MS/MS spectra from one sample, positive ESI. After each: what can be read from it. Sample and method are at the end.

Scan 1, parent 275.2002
275.2002 = 1.00 C18H27O2+ (precursor)
257.1896 = 0.25 C18H25O+ loss of H2O
239.1792 = 0.12 C18H23+ loss of 2 H2O
215.1793 = 0.22 C16H23+ loss of C2H4O2
187.1116 = 0.13 C13H15O+ loss of C5H12O
173.1324 = 0.12 C13H17+
147.1167 = 0.15 C11H15+
145.1011 = 0.15 C11H13+
133.1012 = 0.12 C10H13+
131.0856 = 0.16 C10H11+
119.0858 = 0.14 C9H11+
105.0702 = 0.11 C8H9+
91.0547 = 0.11 C7H7+
81.0704 = 0.12 C6H9+
The ion is C18H27O2+. Elutes at 670 s.

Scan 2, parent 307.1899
289.1794 = 0.36
261.1848 = 0.28 C17H25O2+ loss of CH2O2
177.0909 = 0.43 C11H13O2+
155.0102 = 0.16
149.0960 = 0.20 C10H13O+
135.0803 = 0.10 C9H11O+
117.0700 = 0.10 C9H9+
115.0393 = 0.10 C5H7O3+
113.0963 = 0.83 C7H13O+
95.0859 = 0.18 C7H11+
87.0446 = 0.16 C4H7O2+
85.1017 = 1.00 C6H13+
80.9484 = 0.14
57.0707 = 0.22 C4H9+
The ion is C18H27O4+. Elutes at 637 s.

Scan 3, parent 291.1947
291.1950 = 1.00 C18H27O3+ (precursor)
273.1844 = 0.27
245.1898 = 0.06 C17H25O+ loss of CH2O2
207.1378 = 0.44 C13H19O2+ loss of C5H8O
181.1221 = 0.05 C11H17O2+
161.0959 = 0.09 C11H13O+
139.0154 = 0.06
113.0963 = 0.13 C7H13O+
109.1015 = 0.08 C8H13+
95.0858 = 0.08 C7H11+
93.0704 = 0.06 C7H9+
85.1017 = 0.10 C6H13+
81.0704 = 0.07 C6H9+
57.0707 = 0.07 C4H9+
The ion is C18H27O3+. Elutes at 667 s.

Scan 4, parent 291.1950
291.1952 = 0.92 C18H27O3+ (precursor)
273.1846 = 1.00 C18H25O2+ loss of H2O
255.1742 = 0.46 C18H23O+ loss of 2 H2O
245.1898 = 0.28 C17H25O+ loss of CH2O2
227.1793 = 0.31 C17H23+ loss of CH2O2 + H2O
189.1273 = 0.36
171.1167 = 0.30 C13H15+
161.1323 = 0.32 C12H17+
161.0960 = 0.40 C11H13O+
121.0650 = 0.32
117.0701 = 0.27 C9H9+
93.0704 = 0.30 C7H9+
83.0861 = 0.29 C6H11+
71.0498 = 0.34
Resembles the [M+H-H2O]+ spectrum of 12,15-dihydroxy-7-methyl-8-oxabicyclo[11.3.0]hexadeca-2,10-dien-9-one (CC1CCCC=CC2CC(O)CC2C(O)C=CC(=O)O1, m/z 263.1642); the precursor differs by +C2H4. Ion formula C18H27O3+. Treat the relationship as a lead only. Elutes at 624 s.

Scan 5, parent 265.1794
265.1794 = 1.00 C16H25O3+ (precursor)
247.1690 = 0.30 C16H23O2+ loss of H2O
223.1325 = 0.21 C13H19O3+ loss of C3H6
219.1741 = 0.10
163.1115 = 0.19 C11H15O+
149.0959 = 0.13 C10H13O+
123.0805 = 0.41 C8H11O+
121.1014 = 0.10 C9H13+
121.0649 = 0.18 C8H9O+
109.0650 = 0.12 C7H9O+
95.0859 = 0.17 C7H11+
95.0495 = 0.33 C6H7O+
81.0704 = 0.14 C6H9+
69.0341 = 0.11 C4H5O+
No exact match. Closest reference: FA 18:3;O2 ([M+H-H2O]+ 293.2111), shifted by -28.0313 (-C2H4). That gives C16H25O3+. The scaffold is a hypothesis. Elutes at 634 s.

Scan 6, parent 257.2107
257.2108 = 0.91 C15H29O3+ (precursor)
201.1846 = 0.26 C12H25O2+ loss of C3H4O
183.1743 = 0.20 C12H23O+ loss of C3H6O2
123.1171 = 0.14 C9H15+
109.1015 = 0.47 C8H13+
103.0757 = 0.15 C5H11O2+
95.0860 = 0.69 C7H11+
85.1017 = 0.55 C6H13+
83.0860 = 0.28 C6H11+
81.0704 = 0.26 C6H9+
80.9484 = 0.41
71.0861 = 0.70 C5H11+
57.0706 = 1.00 C4H9+
57.0343 = 0.38 C3H5O+
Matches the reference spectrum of MG 12:0: C15H30O4, ion [M+H-H2O]+. Branching and the place of the chain on the backbone are not determined. Class: monoacylglycerol. Elutes at 654 s.

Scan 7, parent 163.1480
163.1480 = 1.00 C12H19+ (precursor)
145.1011 = 0.06
135.1168 = 0.15 C10H15+ loss of C2H4
121.1013 = 0.23 C9H13+ loss of C3H6
121.0649 = 0.13
107.0858 = 0.41 C8H11+ loss of C4H8
105.0337 = 0.02
95.0859 = 0.12 C7H11+ loss of C5H8
93.0703 = 0.19 C7H9+ loss of C5H10
83.0861 = 0.05 C6H11+ loss of C6H8
81.0704 = 0.17 C6H9+ loss of C6H10
79.0548 = 0.11 C6H7+ loss of C6H12
69.0706 = 0.06 C5H9+ loss of C7H10
67.0549 = 0.03 C5H7+ loss of C7H12
The ion is C12H19+. Possibly formed in the source. Elutes at 654 s.

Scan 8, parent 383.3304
383.3304 = 0.78 C27H43O+ (precursor)
365.3195 = 0.77
147.1167 = 0.29 C11H15+
135.1168 = 0.27 C10H15+
121.1013 = 0.27 C9H13+
111.1170 = 0.27 C8H15+
109.1014 = 0.62 C8H13+
109.0650 = 1.00 C7H9O+
107.0857 = 0.27 C8H11+
97.0652 = 0.93 C6H9O+
95.0859 = 0.59 C7H11+
83.0860 = 0.27 C6H11+
81.0704 = 0.65 C6H9+
69.0706 = 0.62 C5H9+
The ion is C27H43O+. Class: Steroids and steroid derivatives. Elutes at 641 s.
Chance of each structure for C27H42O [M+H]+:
  CC(C)=CCCC(C)C1CCC2C3CC=C4CC(=O)CCC4(C)C3CCC12C 0.30
  CCC(C)C=CC(C)C1CCC2C3CCC4=CC(=O)CCC4(C)C3CCC12C 0.06
  not listed 0.64

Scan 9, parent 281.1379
147.0650 = 0.05 C6H11O4+
135.0804 = 1.00 C9H11O+
129.0546 = 0.11 C6H9O3+
119.0856 = 0.07 C9H11+
111.0442 = 0.12 C6H7O2+
107.0858 = 0.32 C8H11+
99.0444 = 0.04
91.0394 = 0.13 C3H7O3+
85.0289 = 0.14 C4H5O2+
83.0496 = 0.13 C5H7O+
81.0340 = 0.04 C5H5O+
69.0341 = 0.38 C4H5O+
61.0291 = 0.12 C2H5O2+
57.0343 = 0.17 C3H5O+
The ion is C15H21O5+. Elutes at 631 s.
Chance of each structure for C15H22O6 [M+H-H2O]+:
  Cc1ccc(C2OC(CO)C(O)C(C(O)CO)O2)cc1C 0.27
  Cc1ccc(C2OCC(O)C(C(O)C(O)CO)O2)cc1C 0.09
  Cc1ccc(C2OCC(O)C(C(O)C(O)CO)O2)c(C)c1 0.07
  not listed 0.57

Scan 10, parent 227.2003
227.2003 = 0.58 C14H27O2+ (precursor)
135.1168 = 0.53
113.0963 = 0.57 C7H13O+
109.1014 = 0.78 C8H13+
99.0808 = 0.89 C6H11O+
95.0859 = 1.00 C7H11+
85.1017 = 0.51 C6H13+
85.0653 = 0.87 C5H9O+
81.0704 = 0.77 C6H9+
71.0862 = 0.69 C5H11+
71.0498 = 0.73 C4H7O+
69.0705 = 0.62 C5H9+
57.0707 = 0.75 C4H9+
57.0343 = 0.63 C3H5O+
C14H27O2+; most likely C14H26O2 as [M+H]+. No structure assigned. Elutes at 654 s.

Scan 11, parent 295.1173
239.1276 = 0.08 C13H19O4+ loss of C2O2
221.1170 = 0.38 C13H17O3+ loss of C2H2O3
203.1066 = 0.06 C13H15O2+ loss of C2H4O4
193.1222 = 0.16 C12H17O2+
175.1117 = 0.12 C12H15O+
151.0752 = 0.06 C9H11O2+
139.1117 = 0.11 C9H15O+
133.0648 = 1.00 C9H9O+
121.1014 = 0.06 C9H13+
101.0237 = 0.16 C4H5O3+
97.0288 = 0.11 C5H5O2+
85.0289 = 0.39 C4H5O2+
83.0861 = 0.07 C6H11+
57.0707 = 0.15 C4H9+
The ion is C15H19O6+. Elutes at 631 s.

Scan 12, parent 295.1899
239.1275 = 0.20 C13H19O4+ loss of C4H8
221.1170 = 1.00 C13H17O3+ loss of C4H10O
203.1065 = 0.16
193.1223 = 0.37 C12H17O2+
179.1066 = 0.09 C11H15O2+
175.1117 = 0.29 C12H15O+
165.0546 = 0.08 C9H9O3+
161.0960 = 0.09 C11H13O+
139.1116 = 0.27 C9H15O+
133.1012 = 0.09 C10H13+
101.0237 = 0.43 C4H5O3+
85.0289 = 0.89 C4H5O2+
83.0861 = 0.14 C6H11+
57.0706 = 0.29 C4H9+
C17H27O4+; most likely C17H26O4 as [M+H]+. No structure assigned. Elutes at 621 s.

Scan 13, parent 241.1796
177.1637 = 0.49 C13H21+ loss of CH2O2 + H2O
135.1168 = 0.49 C10H15+
121.1013 = 0.87 C9H13+
109.1015 = 0.44 C8H13+
107.0858 = 0.50 C8H11+
97.1016 = 0.76 C7H13+
97.0652 = 0.35 C6H9O+
95.0859 = 1.00 C7H11+
93.0703 = 0.35 C7H9+
83.0861 = 0.76 C6H11+
81.0704 = 0.68 C6H9+
69.0706 = 0.79 C5H9+
67.0549 = 0.34 C5H7+
57.0707 = 0.40 C4H9+
The ion is C14H25O3+. Elutes at 641 s.
Chance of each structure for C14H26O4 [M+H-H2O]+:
  Tetradecanedioic acid, O=C(O)CCCCCCCCCCCCC(=O)O 0.42
  not listed 0.58

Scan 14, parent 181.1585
181.1586 = 1.00 C12H21O+ (precursor)
163.1480 = 0.66 C12H19+ loss of H2O
135.1168 = 0.19 C10H15+ loss of C2H6O
125.0962 = 0.13 C8H13O+ loss of C4H8
121.1013 = 0.39 C9H13+ loss of C3H8O
109.1014 = 0.15 C8H13+ loss of C4H8O
107.0858 = 0.29 C8H11+ loss of C4H10O
107.0495 = 0.34
97.1016 = 0.24 C7H13+ loss of C5H8O
95.0859 = 0.22 C7H11+ loss of C5H10O
93.0703 = 0.16 C7H9+ loss of C5H12O
83.0861 = 0.31 C6H11+ loss of C6H10O
81.0704 = 0.26 C6H9+
69.0705 = 0.21 C5H9+
The ion is C12H21O+. Elutes at 630 s.

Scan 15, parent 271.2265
240.2318 = 0.63
217.1950 = 0.61 C16H25+ loss of 3 H2O
135.1169 = 0.34 C10H15+
127.1117 = 0.71 C8H15O+
113.0964 = 0.64 C7H13O+
109.1015 = 0.71 C8H13+
107.0859 = 0.38 C8H11+
97.1016 = 0.50 C7H13+
96.9221 = 0.54
95.0859 = 0.92 C7H11+
83.0861 = 0.65 C6H11+
81.0704 = 0.38 C6H9+
69.0706 = 0.78 C5H9+
57.0707 = 1.00 C4H9+
The ion is C16H31O3+. Elutes at 651 s.

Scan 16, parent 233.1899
233.1897 = 1.00 C16H25O+ (precursor)
215.1792 = 0.75 C16H23+ loss of H2O
173.1323 = 0.16 C13H17+ loss of C3H8O
159.1167 = 0.16 C12H15+ loss of C4H10O
149.1323 = 0.11 C11H17+ loss of C5H8O
145.1010 = 0.16 C11H13+ loss of C5H12O
135.1168 = 0.22 C10H15+ loss of C6H10O
133.1011 = 0.16 C10H13+
121.1013 = 0.24 C9H13+
119.0856 = 0.12 C9H11+
107.0858 = 0.26 C8H11+
95.0859 = 0.15 C7H11+
93.0703 = 0.18 C7H9+
81.0704 = 0.12 C6H9+
The ion is C16H25O+. Elutes at 667 s.

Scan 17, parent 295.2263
295.2267 = 0.62 C18H31O3+ (precursor)
277.2159 = 0.99 C18H29O2+ loss of H2O
221.1170 = 0.44
135.1169 = 0.36 C10H15+
133.1012 = 0.35 C10H13+
121.1013 = 0.65 C9H13+
107.0858 = 0.43 C8H11+
107.0494 = 1.00 C7H7O+
95.0859 = 0.59 C7H11+
93.0703 = 0.46 C7H9+
85.0289 = 0.40 C4H5O2+
83.0860 = 0.40 C6H11+
81.0704 = 0.62 C6H9+
67.0549 = 0.37 C5H7+
The ion is C18H31O3+. Elutes at 647 s.

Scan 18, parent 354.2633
137.0597 = 0.62 C8H9O2+
131.0856 = 0.36 C10H11+
121.1012 = 0.40 C9H13+
119.0856 = 0.47 C9H11+
117.0701 = 0.37 C9H9+
107.0858 = 0.42 C8H11+
105.0703 = 0.33 C8H9+
95.0859 = 0.54 C7H11+
93.0703 = 0.63 C7H9+
91.0546 = 0.45 C7H7+
81.0704 = 1.00 C6H9+
79.0548 = 0.47 C6H7+
69.0706 = 0.44 C5H9+
67.0550 = 0.61 C5H7+
C20H36NO4+; most likely C20H32O4 as [M+NH4]+. No structure assigned. Elutes at 674 s.

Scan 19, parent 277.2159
277.2159 = 1.00 C18H29O2+ (precursor)
259.2054 = 0.17 C18H27O+ loss of H2O
149.1324 = 0.19 C11H17+
147.1166 = 0.14 C11H15+
135.1167 = 0.36 C10H15+
133.1012 = 0.16 C10H13+
121.1013 = 0.57 C9H13+
119.0857 = 0.15 C9H11+
109.1014 = 0.16 C8H13+
107.0858 = 0.55 C8H11+
95.0859 = 0.29 C7H11+
93.0703 = 0.36 C7H9+
81.0704 = 0.27 C6H9+
79.0548 = 0.18 C6H7+
The ion is C18H29O2+. Co-elutes with scan 17, which gives this ion as a fragment: possibly formed in the source. Elutes at 650 s.

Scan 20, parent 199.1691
199.1690 = 0.26 C12H23O2+ (precursor)
181.1585 = 0.51 C12H21O+ loss of H2O
163.1479 = 1.00 C12H19+ loss of 2 H2O
125.0962 = 0.25 C8H13O+ loss of C4H10O
121.1013 = 0.31 C9H13+ loss of C3H10O2
111.0806 = 0.23 C7H11O+ loss of C5H12O
107.0858 = 0.46 C8H11+ loss of C4H12O2
97.1015 = 0.82 C7H13+
95.0859 = 0.27 C7H11+
83.0860 = 0.98 C6H11+
81.0704 = 0.38 C6H9+
69.0705 = 0.59 C5H9+
57.0706 = 0.27 C4H9+
55.0550 = 0.24 C4H7+
The ion is C12H23O2+. Elutes at 657 s.
Chance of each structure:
  5-Dodecanolide, CCCCCCCC1CCCC(=O)O1 as [M+H]+ 0.30
  3-hydroxylauric acid, CCCCCCCCCC(O)CC(=O)O as [M+H-H2O]+ 0.03
  not listed 0.67

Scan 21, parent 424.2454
283.2263 = 1.00
209.1897 = 0.03
191.1793 = 0.07 C14H23+
149.1324 = 0.03
135.1168 = 0.08 C10H15+
121.1013 = 0.11 C9H13+
109.1014 = 0.09 C8H13+
97.1015 = 0.06 C7H13+
95.0859 = 0.09 C7H11+
83.0860 = 0.11 C6H11+
81.0704 = 0.05 C6H9+
69.0706 = 0.07 C5H9+
67.0549 = 0.04
57.0343 = 0.05 C3H5O+
[M+H]+ of LPE 14:1, C19H38NO7P (rule-based lipid annotation). Elutes at 677 s.

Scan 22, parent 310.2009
265.1794 = 1.00 C16H25O3+ loss of CH3NO
225.1117 = 0.10 C12H17O4+ loss of C5H11N
209.1169 = 0.25 C12H17O3+
191.1064 = 0.13 C12H15O2+
163.1116 = 0.07 C11H15O+
149.0960 = 0.12 C10H13O+
137.0598 = 0.07 C8H9O2+
101.0600 = 0.07 C5H9O2+
97.0651 = 0.51 C6H9O+
81.0703 = 0.07 C6H9+
80.9483 = 0.08
69.0705 = 0.18 C5H9+
59.0499 = 0.18 C3H7O+
57.0706 = 0.36 C4H9+
The ion is C17H28NO4+. Elutes at 651 s.

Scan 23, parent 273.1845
273.1845 = 1.00 C18H25O2+ (precursor)
255.1741 = 0.33 C18H23O+ loss of H2O
237.1635 = 0.17 C18H21+ loss of 2 H2O
227.1791 = 0.19 C17H23+ loss of CH2O2
213.1635 = 0.22 C16H21+ loss of C2H4O2
199.1115 = 0.15 C14H15O+ loss of C4H10O
189.1273 = 0.16 C13H17O+ loss of C5H8O
185.1324 = 0.12 C14H17+ loss of C4H8O2
173.1324 = 0.12 C13H17+
171.1167 = 0.21 C13H15+
159.1168 = 0.18 C12H15+
145.1011 = 0.20 C11H13+
131.0855 = 0.22 C10H11+
117.0701 = 0.17 C9H9+
The ion is C18H25O2+. Elutes at 637 s.

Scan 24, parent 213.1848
213.1848 = 0.37 C13H25O2+ (precursor)
195.1743 = 0.45 C13H23O+ loss of H2O
177.1637 = 0.97 C13H21+ loss of 2 H2O
145.1011 = 0.43
135.1168 = 0.40 C10H15+ loss of C3H10O2
121.1013 = 0.69
107.0859 = 0.44 C8H11+
97.1016 = 0.88 C7H13+
95.0860 = 0.77 C7H11+
88.0762 = 0.65
83.0861 = 1.00 C6H11+
81.0704 = 0.57 C6H9+
69.0705 = 0.80 C5H9+
57.0706 = 0.53 C4H9+
The ion is C13H25O2+. Elutes at 661 s.
Chance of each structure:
  13-Hydroxytridecanoic acid, O=C(O)CCCCCCCCCCCCO as [M+H-H2O]+ 0.04
  delta-Tridecalactone, CCCCCCCCC1CCCC(=O)O1 as [M+H]+ 0.04
  8-hydroxytridecanoic acid, CCCCCC(O)CCCCCCC(=O)O as [M+H-H2O]+ 0.03
  not listed 0.89

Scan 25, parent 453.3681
418.3313 = 0.03
417.3474 = 0.05 C26H45N2O2+ loss of 2 H2O
227.2117 = 0.25 C13H27N2O+
226.1800 = 0.06 C13H24NO2+
210.1851 = 1.00 C13H24NO+
209.2012 = 0.05 C13H25N2+
Ion formula probably C26H49N2O4+. Elutes at 638 s.

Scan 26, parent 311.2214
293.2108 = 0.43 C18H29O3+ loss of H2O
265.1794 = 1.00 C16H25O3+ loss of C2H6O
237.1119 = 0.71
209.1170 = 0.73 C12H17O3+
149.1324 = 0.18 C11H17+
109.1014 = 0.17 C8H13+
95.0860 = 0.23 C7H11+
93.0704 = 0.11 C7H9+
83.0861 = 0.15 C6H11+
81.0704 = 0.21 C6H9+
69.0705 = 0.12 C5H9+
67.0549 = 0.12 C5H7+
66.9316 = 0.14
57.0707 = 0.12 C4H9+
The ion is C18H31O4+. Elutes at 661 s.

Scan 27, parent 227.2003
227.2003 = 1.00 C14H27O2+ (precursor)
191.1793 = 0.15 C14H23+ loss of 2 H2O
149.1324 = 0.17 C11H17+ loss of C3H10O2
135.1168 = 0.26
121.1014 = 0.17 C9H13+
109.1015 = 0.49 C8H13+
107.0858 = 0.14 C8H11+
97.1016 = 0.16 C7H13+
95.0859 = 0.51 C7H11+
93.0703 = 0.11 C7H9+
83.0860 = 0.24 C6H11+
81.0704 = 0.26 C6H9+
71.0498 = 0.12 C4H7O+
69.0705 = 0.15 C5H9+
C14H27O2+; most likely C14H26O2 as [M+H]+. No structure assigned. Elutes at 621 s.
Chance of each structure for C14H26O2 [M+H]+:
  oxacyclopentadecan-8-one, O=C1CCCCCCCOCCCCCC1 0.06
  14-hydroxytetradec-9-en-2-one, CC(=O)CCCCCCC=CCCCCO 0.05
  tetradeca-5,9-diene-1,14-diol, OCCCCC=CCCC=CCCCCO 0.04
  not listed 0.85

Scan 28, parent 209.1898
209.1899 = 1.00 C14H25O+ (precursor)
191.1792 = 0.15 C14H23+ loss of H2O
153.1272 = 0.22 C10H17O+ loss of C4H8
149.1324 = 0.15 C11H17+ loss of C3H8O
135.1168 = 0.22 C10H15+ loss of C4H10O
125.0962 = 0.16 C8H13O+ loss of C6H12
121.1014 = 0.16 C9H13+ loss of C5H12O
109.1015 = 0.17 C8H13+
107.0858 = 0.16 C8H11+
95.0860 = 0.32 C7H11+
83.0860 = 0.10 C6H11+
81.0704 = 0.11 C6H9+
69.0705 = 0.12 C5H9+
57.0706 = 0.14 C4H9+
The ion is C14H25O+. Elutes at 644 s.

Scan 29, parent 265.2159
265.2158 = 0.30 C17H29O2+ (precursor)
247.2056 = 0.39 C17H27O+ loss of H2O
229.1949 = 1.00 C17H25+ loss of 2 H2O
189.1637 = 0.63 C14H21+ loss of C3H8O2
173.1324 = 0.57
159.1167 = 0.80
149.0232 = 0.27
147.1167 = 0.30 C11H15+
141.0909 = 0.26 C8H13O2+
121.1013 = 0.28 C9H13+
109.1014 = 0.27 C8H13+
107.0858 = 0.33 C8H11+
95.0859 = 0.54 C7H11+
81.0704 = 0.42 C6H9+
The ion is C17H29O2+. Elutes at 667 s.

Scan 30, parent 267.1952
249.1846 = 0.93 C16H25O2+ loss of H2O
179.1429 = 0.52
135.1168 = 0.36 C10H15+
133.1012 = 0.62 C10H13+
123.0806 = 0.92 C8H11O+
121.1013 = 0.69 C9H13+
119.0857 = 0.39 C9H11+
109.0651 = 0.39 C7H9O+
107.0858 = 0.68 C8H11+
95.0859 = 0.58 C7H11+
93.0703 = 0.50 C7H9+
81.0704 = 0.52 C6H9+
79.0548 = 0.39 C6H7+
71.0498 = 1.00 C4H7O+
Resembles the [M+H-2H2O]+ spectrum of FA 18:2;O3 (m/z 293.2111); the precursor differs by -C2H2. That gives C16H27O3+. The formula is firmer than the structure. Elutes at 667 s.

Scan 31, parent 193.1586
193.1585 = 1.00 C13H21O+ (precursor)
175.1480 = 0.28 C13H19+ loss of H2O
147.1167 = 0.13 C11H15+ loss of C2H6O
133.1012 = 0.34 C10H13+ loss of C3H8O
119.0857 = 0.17 C9H11+ loss of C4H10O
109.1014 = 0.23 C8H13+ loss of C5H8O
107.0858 = 0.16 C8H11+ loss of C5H10O
97.0651 = 0.17 C6H9O+ loss of C7H12
95.0859 = 0.66 C7H11+ loss of C6H10O
93.0703 = 0.42 C7H9+
91.0546 = 0.12 C7H7+
81.0704 = 0.50 C6H9+
79.0548 = 0.17 C6H7+
67.0549 = 0.38 C5H7+
The ion is C13H21O+. Elutes at 657 s.

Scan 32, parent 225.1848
225.1846 = 0.17 C14H25O2+ (precursor)
147.1167 = 0.18 C11H15+ loss of C3H10O2
133.1011 = 0.21
123.1169 = 0.31 C9H15+
109.1014 = 0.72 C8H13+
107.0858 = 0.18 C8H11+
97.1016 = 0.36 C7H13+
95.0859 = 1.00 C7H11+
83.0860 = 0.57 C6H11+
81.0704 = 0.62 C6H9+
71.0498 = 0.24 C4H7O+
69.0705 = 0.27 C5H9+
67.0549 = 0.25 C5H7+
55.0551 = 0.21 C4H7+
The ion is C14H25O2+. Elutes at 635 s.

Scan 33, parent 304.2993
304.2993 = 1.00 C21H38N+ (precursor)
212.2370 = 0.21 C14H30N+ loss of C7H8
91.0547 = 0.20 C7H7+
58.0659 = 0.05 C3H8N+
Benzododecinium, CCCCCCCCCCCC[N+](C)(C)Cc1ccccc1 or a close isomer (C21H38N, [M]+). Class: Benzene and substituted derivatives. Elutes at 654 s.
Chance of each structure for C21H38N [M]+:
  Benzododecinium, CCCCCCCCCCCC[N+](C)(C)Cc1ccccc1 0.96
  not listed 0.04

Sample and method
Species named by the depositors: Bathymodiolus antarcticus|1684310
MS platform: Q Exactive
Preparation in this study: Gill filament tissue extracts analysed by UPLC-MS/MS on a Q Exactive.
Run details: material: gill filament
Study: MetaboLights MTBLS746 - GNPS Spatial metabolomics of in situ, host-microbe interactions (UPLC-MS/MS assay)
